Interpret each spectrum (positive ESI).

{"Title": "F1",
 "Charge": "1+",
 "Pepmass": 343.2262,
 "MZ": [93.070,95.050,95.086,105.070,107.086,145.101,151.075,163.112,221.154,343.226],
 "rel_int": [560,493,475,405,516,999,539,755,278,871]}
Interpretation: Composition C22H31O3+; not identified further. tR 5.7 min.

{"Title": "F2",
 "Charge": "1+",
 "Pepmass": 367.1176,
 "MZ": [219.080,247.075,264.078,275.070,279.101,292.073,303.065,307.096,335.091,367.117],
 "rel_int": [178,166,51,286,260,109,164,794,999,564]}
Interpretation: Composition C21H19O6+; not identified further. tR 5.5 min.

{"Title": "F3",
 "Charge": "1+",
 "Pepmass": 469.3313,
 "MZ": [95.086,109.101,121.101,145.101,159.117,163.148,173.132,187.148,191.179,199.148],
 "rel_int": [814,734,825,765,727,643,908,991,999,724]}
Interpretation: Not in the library, but it fragments like Machaerogenin (CC1(CO)CC2C3=CCC4C5(C)CCC(O)C(C)(C)C5CCC4(C)C3(C)CCC23CC1OC3=O) offset by -2.0157 = -H2. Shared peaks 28, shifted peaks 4. That gives C30H44O4 ([M+H]+). The formula is firmer than the structure. tR 6.1 min.

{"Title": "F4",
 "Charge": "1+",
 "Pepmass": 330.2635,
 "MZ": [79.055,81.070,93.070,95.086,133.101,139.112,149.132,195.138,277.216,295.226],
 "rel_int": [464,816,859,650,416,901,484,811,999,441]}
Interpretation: Composition C18H36NO4+; not identified further. tR 5.4 min.

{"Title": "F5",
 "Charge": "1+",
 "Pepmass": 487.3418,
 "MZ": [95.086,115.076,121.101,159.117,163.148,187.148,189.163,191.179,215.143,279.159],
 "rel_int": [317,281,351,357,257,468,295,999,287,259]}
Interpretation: Ion C30H47O5+, likely [M+H]+ of C30H46O5; structure open. tR 6.1 min.

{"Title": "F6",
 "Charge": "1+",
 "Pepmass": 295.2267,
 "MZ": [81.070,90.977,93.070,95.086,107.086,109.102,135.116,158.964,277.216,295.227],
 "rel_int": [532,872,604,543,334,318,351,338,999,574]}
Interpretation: Composition C18H31O3+; not identified further. tR 5.5 min.

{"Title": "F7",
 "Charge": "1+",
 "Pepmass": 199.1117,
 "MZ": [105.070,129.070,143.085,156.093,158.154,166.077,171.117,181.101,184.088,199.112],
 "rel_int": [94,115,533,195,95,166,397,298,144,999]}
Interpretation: Composition C14H15O+; not identified further. tR 5.8 min.

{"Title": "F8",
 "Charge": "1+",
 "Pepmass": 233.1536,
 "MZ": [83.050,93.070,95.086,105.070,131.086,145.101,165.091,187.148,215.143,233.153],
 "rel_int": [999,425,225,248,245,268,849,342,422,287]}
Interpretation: Composition C15H21O2+; not identified further. tR 5.7 min.
Ranked candidates for C15H20O2 [M+H]+: C=C1C(=O)OC2CC3(C)CCCC(=C)C3CC12 (0.48); none of these (0.52)

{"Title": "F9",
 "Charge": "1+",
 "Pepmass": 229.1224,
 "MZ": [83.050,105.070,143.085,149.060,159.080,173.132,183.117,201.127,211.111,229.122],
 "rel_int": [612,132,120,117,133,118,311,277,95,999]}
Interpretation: Composition C15H17O2+; not identified further. tR 5.7 min.

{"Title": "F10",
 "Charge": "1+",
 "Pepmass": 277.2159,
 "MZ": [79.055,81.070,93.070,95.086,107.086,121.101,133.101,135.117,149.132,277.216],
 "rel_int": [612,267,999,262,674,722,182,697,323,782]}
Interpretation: Composition C18H29O2+; not identified further. tR 5.7 min.

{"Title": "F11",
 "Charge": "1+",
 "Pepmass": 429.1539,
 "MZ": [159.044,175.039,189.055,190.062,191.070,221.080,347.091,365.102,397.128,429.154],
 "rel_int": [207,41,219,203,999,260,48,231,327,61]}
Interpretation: Ion C23H25O8+, likely [M+H]+ of C23H24O8; structure open. tR 5.4 min.
Ranked candidates for C23H24O8 [M+H]+: COC(=O)C=Cc1ccc(OCOc2ccc(C=CC(=O)OC)cc2OC)c(OC)c1 (0.18); COC(=O)C=Cc1cc(OC)c2c(c1)C(C(=O)OC)C(c1ccc(OC)c(OC)c1)O2 (0.07); none of these (0.75)

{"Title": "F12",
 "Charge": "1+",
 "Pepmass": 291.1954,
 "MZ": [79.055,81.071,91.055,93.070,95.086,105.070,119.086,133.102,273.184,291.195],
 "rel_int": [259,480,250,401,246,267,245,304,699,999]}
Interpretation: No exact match. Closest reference: 8-[3-oxo-2-[(E)-pent-2-enyl]cyclopenten-1-yl]octanoic acid, CCC=CCC1=C(CCCCCCCC(=O)O)CCC1=O ([M+H]+ 293.2111), shifted by -2.0157 (-H2). (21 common, 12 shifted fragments) So [M+H]+ of C18H26O3. Likely change: two fewer hydrogens (one more ring or double bond). The scaffold is a hypothesis. tR 5.9 min.

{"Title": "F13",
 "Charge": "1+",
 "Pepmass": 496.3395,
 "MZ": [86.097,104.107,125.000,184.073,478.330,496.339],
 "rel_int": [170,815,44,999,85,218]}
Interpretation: [M+H]+ of LPC 16:0, C24H50NO7P (rule-based lipid annotation). tR 5.8 min.

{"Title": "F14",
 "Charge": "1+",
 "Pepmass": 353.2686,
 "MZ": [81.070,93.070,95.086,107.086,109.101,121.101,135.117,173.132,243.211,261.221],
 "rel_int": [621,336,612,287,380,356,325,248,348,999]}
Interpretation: Composition C21H37O4+; not identified further. Likely class: Fatty Acyls. tR 5.6 min.

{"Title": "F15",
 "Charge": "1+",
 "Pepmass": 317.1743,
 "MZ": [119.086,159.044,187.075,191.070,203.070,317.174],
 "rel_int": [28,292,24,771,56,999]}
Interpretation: Ion C19H25O4+, likely [M+H]+ of C19H24O4; structure open. tR 5.8 min.

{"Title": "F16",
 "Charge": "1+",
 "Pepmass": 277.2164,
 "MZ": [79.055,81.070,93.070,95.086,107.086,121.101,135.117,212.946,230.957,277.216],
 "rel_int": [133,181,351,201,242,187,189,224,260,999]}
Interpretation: Composition C18H29O2+; not identified further. tR 5.4 min.

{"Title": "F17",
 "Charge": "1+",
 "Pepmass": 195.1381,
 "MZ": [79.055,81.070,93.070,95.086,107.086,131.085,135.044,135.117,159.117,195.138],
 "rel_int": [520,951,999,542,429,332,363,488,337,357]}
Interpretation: Composition C12H19O2+; not identified further. tR 5.4 min.

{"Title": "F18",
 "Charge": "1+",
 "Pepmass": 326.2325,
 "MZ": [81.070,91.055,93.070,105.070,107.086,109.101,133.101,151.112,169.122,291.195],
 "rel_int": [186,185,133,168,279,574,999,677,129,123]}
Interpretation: Composition C18H32NO4+; not identified further. tR 5.9 min.

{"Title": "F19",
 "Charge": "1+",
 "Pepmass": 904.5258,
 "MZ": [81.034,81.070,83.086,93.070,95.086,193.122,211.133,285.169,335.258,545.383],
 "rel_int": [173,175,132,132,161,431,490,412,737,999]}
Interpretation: Ion C45H78NO17+, likely [M+NH4]+ of C45H74O17; structure open. tR 5.8 min.

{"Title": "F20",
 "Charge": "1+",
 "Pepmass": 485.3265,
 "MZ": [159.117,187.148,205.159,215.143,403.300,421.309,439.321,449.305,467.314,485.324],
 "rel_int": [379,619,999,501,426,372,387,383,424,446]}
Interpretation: Composition C30H45O5+; not identified further. tR 6.0 min.

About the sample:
Species: Stachytarpheta cayennensis
Acquired on: Q Exactive
Run details: material: plant; latitude and longitude as deposited: 21.62 N, 158.02 W; method: C18 reverse phase, positive mode, Q Exactive; extract: methanol-water (4:1)
Project: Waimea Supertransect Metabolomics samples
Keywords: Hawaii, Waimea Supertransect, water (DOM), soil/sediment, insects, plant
